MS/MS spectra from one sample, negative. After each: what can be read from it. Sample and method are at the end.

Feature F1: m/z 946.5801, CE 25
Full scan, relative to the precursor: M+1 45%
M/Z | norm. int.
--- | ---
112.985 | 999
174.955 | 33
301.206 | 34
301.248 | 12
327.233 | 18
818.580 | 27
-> The ion is C50H86NNaO12P-. This ion alone may not settle the call. Eluted at 9.4 min.
Peak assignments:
  112.985 C2H2NaO4-

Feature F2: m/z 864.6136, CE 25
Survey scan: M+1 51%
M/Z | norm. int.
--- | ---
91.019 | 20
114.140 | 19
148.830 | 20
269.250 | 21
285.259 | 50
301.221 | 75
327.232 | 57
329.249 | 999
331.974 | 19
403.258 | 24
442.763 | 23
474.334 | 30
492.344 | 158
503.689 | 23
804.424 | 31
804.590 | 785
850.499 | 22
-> Ion C49H87NO9P-, likely [M+HCOO]- of C48H86NO7P; structure open. Likely class: Glycerophospholipids. Eluted at 9.4 min.
Peak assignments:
  285.259 C21H33-
  327.232 C22H31O2-
  329.249 C22H33O2-
  492.344 C25H51NO6P-
  804.590 C47H83NO7P- (loss of C2H4O2)

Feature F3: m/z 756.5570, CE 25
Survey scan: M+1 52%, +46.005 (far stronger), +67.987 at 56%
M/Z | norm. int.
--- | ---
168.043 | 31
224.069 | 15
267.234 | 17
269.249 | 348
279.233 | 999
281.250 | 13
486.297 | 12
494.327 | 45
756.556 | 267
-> Ion C42H79NO8P-, likely [M-H]- of C42H80NO8P; structure open. Likely class: Glycerophospholipids. Eluted at 9.4 min.
Peak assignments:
  269.249 C17H33O2-
  279.233 C18H31O2-
  756.556 precursor

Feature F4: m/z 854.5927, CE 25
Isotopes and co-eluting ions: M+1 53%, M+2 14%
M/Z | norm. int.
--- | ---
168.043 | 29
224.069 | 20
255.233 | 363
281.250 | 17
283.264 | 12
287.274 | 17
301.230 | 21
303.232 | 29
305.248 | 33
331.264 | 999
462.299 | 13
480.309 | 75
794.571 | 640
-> phosphatidylcholine; PC 16:0_22:4; C46H84NO8P; [M+HCOO]-. Eluted at 9.5 min.
Peak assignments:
  255.233 C16H31O2-
  331.264 C22H35O2-
  480.309 C23H47NO7P-
  794.571 C45H81NO8P- (loss of C2H4O2)

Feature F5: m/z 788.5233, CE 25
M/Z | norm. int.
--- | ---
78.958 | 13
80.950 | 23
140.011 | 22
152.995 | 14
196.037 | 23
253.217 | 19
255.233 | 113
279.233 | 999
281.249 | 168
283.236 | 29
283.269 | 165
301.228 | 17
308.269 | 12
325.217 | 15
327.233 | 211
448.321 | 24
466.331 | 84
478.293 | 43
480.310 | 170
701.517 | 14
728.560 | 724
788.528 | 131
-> Ion C45H75NO8P-, likely [M-H]- of C45H76NO8P; structure open. Likely class: Glycerophospholipids. Eluted at 9.5 min.
Peak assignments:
  255.233 C16H31O2-
  279.233 C18H31O2-
  281.249 C18H33O2-
  327.233 C22H31O2-
  478.293 C23H45NO7P-
  480.310 C23H47NO7P-
  788.528 precursor

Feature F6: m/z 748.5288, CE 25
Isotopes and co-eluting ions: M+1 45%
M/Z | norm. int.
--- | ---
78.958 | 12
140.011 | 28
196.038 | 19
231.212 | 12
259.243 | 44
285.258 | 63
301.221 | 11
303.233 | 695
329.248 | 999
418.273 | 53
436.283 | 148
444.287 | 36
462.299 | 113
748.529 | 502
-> Ion C43H75NO7P-, likely [M-H]- of C43H76NO7P; structure open. Likely class: Glycerophospholipids. Eluted at 9.5 min.
Peak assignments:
  259.243 C19H31-
  285.258 C21H33-
  303.233 C20H31O2-
  329.248 C22H33O2-
  418.273 C21H41NO5P-
  436.283 C21H43NO6P-
  462.299 C23H45NO6P-
  748.529 precursor

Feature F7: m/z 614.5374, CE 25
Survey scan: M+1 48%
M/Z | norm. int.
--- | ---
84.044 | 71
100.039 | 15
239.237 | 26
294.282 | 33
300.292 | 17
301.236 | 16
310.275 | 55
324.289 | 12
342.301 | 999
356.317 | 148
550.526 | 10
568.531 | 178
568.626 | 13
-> The ion is C36H72NO6-. Likely class: Sphingolipids. Eluted at 9.5 min.
Peak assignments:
  310.275 C19H36NO2-
  342.301 C20H40NO3-
  356.317 C21H42NO3-
  568.531 C35H70NO4- (loss of CH2O2)

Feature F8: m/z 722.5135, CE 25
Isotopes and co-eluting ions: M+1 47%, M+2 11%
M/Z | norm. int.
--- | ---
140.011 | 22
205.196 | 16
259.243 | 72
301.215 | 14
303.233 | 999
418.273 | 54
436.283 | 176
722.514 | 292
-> The ion is C41H73NO7P-. Likely class: Glycerophospholipids. Eluted at 9.6 min.
Peak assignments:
  259.243 C19H31-
  303.233 C20H31O2-
  418.273 C21H41NO5P-
  436.283 C21H43NO6P-
  722.514 precursor

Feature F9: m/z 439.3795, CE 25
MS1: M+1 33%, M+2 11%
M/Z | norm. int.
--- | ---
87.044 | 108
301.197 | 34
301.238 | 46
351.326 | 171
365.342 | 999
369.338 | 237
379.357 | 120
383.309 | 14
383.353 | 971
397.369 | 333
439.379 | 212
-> The ion is C27H51O4-. Likely class: Fatty Acyls. Eluted at 9.6 min.
Peak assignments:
  87.044 C4H7O2-
  301.238 C17H33O4- (loss of C10H18)
  351.326 C23H43O2- (loss of C4H8O2)
  365.342 C24H45O2- (loss of C3H6O2)
  369.338 C23H45O3- (loss of C4H6O)
  379.357 C25H47O2- (loss of C2H4O2)
  383.353 C24H47O3- (loss of C3H4O)
  397.369 C25H49O3- (loss of C2H2O)
  439.379 precursor

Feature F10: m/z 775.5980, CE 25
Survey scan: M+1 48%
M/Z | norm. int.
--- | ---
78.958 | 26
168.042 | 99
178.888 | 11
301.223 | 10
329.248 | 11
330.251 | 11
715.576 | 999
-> Level 3: SM 36:1;O2 | C41H83N2O6P | [M+HCOO]-. Eluted at 9.6 min.
Peak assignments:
  168.042 C4H11NO4P-
  715.576 C40H80N2O6P- (loss of C2H4O2)

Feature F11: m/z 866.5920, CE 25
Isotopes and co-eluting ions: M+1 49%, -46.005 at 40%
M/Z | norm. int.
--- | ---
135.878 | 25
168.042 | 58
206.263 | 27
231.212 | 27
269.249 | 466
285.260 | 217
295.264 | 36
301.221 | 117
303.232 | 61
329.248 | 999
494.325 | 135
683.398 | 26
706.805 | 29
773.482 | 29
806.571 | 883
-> Level 3: PC 17:0_22:5 | C47H84NO8P | [M+HCOO]-. Eluted at 9.7 min.
Peak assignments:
  168.042 C4H11NO4P-
  269.249 C17H33O2-
  303.232 C20H31O2-
  329.248 C22H33O2-
  494.325 C24H49NO7P-
  806.571 C46H81NO8P- (loss of C2H4O2)

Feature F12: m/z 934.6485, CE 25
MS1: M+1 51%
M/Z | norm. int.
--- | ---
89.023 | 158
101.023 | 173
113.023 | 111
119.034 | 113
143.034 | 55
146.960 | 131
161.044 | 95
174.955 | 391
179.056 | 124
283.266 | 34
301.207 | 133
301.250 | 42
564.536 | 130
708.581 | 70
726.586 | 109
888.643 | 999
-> The ion is C49H92NO15-. Likely class: Sphingolipids. Eluted at 9.7 min.
Peak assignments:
  119.034 C4H7O4-
  161.044 C6H9O5-
  179.056 C6H11O6-
  564.536 C36H70NO3-
  726.586 C42H80NO8-
  888.643 C48H90NO13- (loss of CH2O2)

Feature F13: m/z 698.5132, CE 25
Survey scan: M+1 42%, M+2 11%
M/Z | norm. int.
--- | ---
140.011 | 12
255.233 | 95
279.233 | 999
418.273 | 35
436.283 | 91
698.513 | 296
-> Ion C39H73NO7P-, likely [M-H]- of C39H74NO7P; structure open. Likely class: Glycerophospholipids. Eluted at 9.7 min.
Peak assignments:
  255.233 C16H31O2-
  279.233 C18H31O2-
  436.283 C21H43NO6P-
  698.513 precursor

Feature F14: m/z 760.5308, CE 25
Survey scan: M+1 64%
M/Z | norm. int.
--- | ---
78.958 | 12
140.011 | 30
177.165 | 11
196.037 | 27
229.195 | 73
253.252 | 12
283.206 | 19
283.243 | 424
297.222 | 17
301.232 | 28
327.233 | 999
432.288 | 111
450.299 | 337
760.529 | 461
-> Ion C44H75NO7P-, likely [M-H]- of C44H76NO7P; structure open. Likely class: Glycerophospholipids. Eluted at 9.7 min.
Peak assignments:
  229.195 C17H25-
  283.243 C21H31-
  327.233 C22H31O2-
  432.288 C22H43NO5P-
  450.299 C22H45NO6P-
  760.529 precursor

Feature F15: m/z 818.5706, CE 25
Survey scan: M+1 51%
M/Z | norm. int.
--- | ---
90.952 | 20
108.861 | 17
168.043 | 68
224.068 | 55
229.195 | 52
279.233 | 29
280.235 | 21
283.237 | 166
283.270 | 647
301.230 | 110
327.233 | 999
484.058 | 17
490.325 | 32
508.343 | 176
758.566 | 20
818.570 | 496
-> Ion C47H81NO8P-, likely [M-H]- of C47H82NO8P; structure open. Likely class: Glycerophospholipids. Eluted at 9.7 min.
Peak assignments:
  168.043 C4H11NO4P-
  224.068 C7H15NO5P-
  229.195 C17H25-
  327.233 C22H31O2-
  508.343 C32H46NO4-
  818.570 precursor
Candidates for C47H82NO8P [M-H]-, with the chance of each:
  CCC=CCC=CCC=CCC=CCC=CCC=CCCC(=O)OC(COC(=O)CCCCCCCCCCCCCCCCC)COP(=O)(O)OCCN(C)C (30%)
  CCC=CCC=CCC=CCC=CCC=CCC=CCCC(=O)OCC(COP(=O)(O)OCCN(C)C)OC(=O)CCCCCCCCCCCCCCCCC (18%)
  none of these (52%)

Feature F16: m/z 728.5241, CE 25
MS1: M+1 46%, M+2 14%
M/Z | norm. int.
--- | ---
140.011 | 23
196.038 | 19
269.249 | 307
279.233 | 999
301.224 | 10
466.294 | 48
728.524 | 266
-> Fragments are those of a phosphatidylethanolamine. Mass fits PE 17:0_18:2, C40H76NO8P, as [M-H]-. Eluted at 9.8 min.
Peak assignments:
  269.249 C17H33O2-
  279.233 C18H31O2-
  466.294 C22H45NO7P-
  728.524 precursor

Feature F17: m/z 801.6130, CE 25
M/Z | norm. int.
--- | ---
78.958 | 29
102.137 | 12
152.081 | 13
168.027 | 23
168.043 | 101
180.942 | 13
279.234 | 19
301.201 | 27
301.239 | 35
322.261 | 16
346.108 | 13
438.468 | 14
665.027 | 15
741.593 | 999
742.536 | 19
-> Fragments are those of a sphingomyelin. Mass fits SM 38:2;O2, C43H85N2O6P, as [M+HCOO]-. Eluted at 9.8 min.
Peak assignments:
  168.043 C4H11NO4P-
  741.593 C42H82N2O6P- (loss of C2H4O2)

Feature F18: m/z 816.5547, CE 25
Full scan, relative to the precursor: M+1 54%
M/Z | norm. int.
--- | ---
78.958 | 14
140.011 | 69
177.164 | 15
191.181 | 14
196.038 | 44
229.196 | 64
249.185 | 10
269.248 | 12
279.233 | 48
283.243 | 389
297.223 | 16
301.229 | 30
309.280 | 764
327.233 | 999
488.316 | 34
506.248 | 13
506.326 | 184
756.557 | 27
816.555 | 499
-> Lipid: PE 20:1_22:6 (C47H80NO8P, [M-H]-). Eluted at 9.9 min.
Peak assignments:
  196.038 C5H11NO5P-
  229.196 C17H25-
  279.233 C18H31O2-
  283.243 C21H31-
  309.280 C20H37O2-
  327.233 C22H31O2-
  816.555 precursor

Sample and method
MS platform: Thermo Q Exactive Plus Orbitrap
Sample: method: negative mode, reversed phase C18; run type: pooled QC; material: Liver; chromatography: Reversed phase; ACQUITY UPLC CSH C18 (100 x 2.1mm,1.7um)
Study: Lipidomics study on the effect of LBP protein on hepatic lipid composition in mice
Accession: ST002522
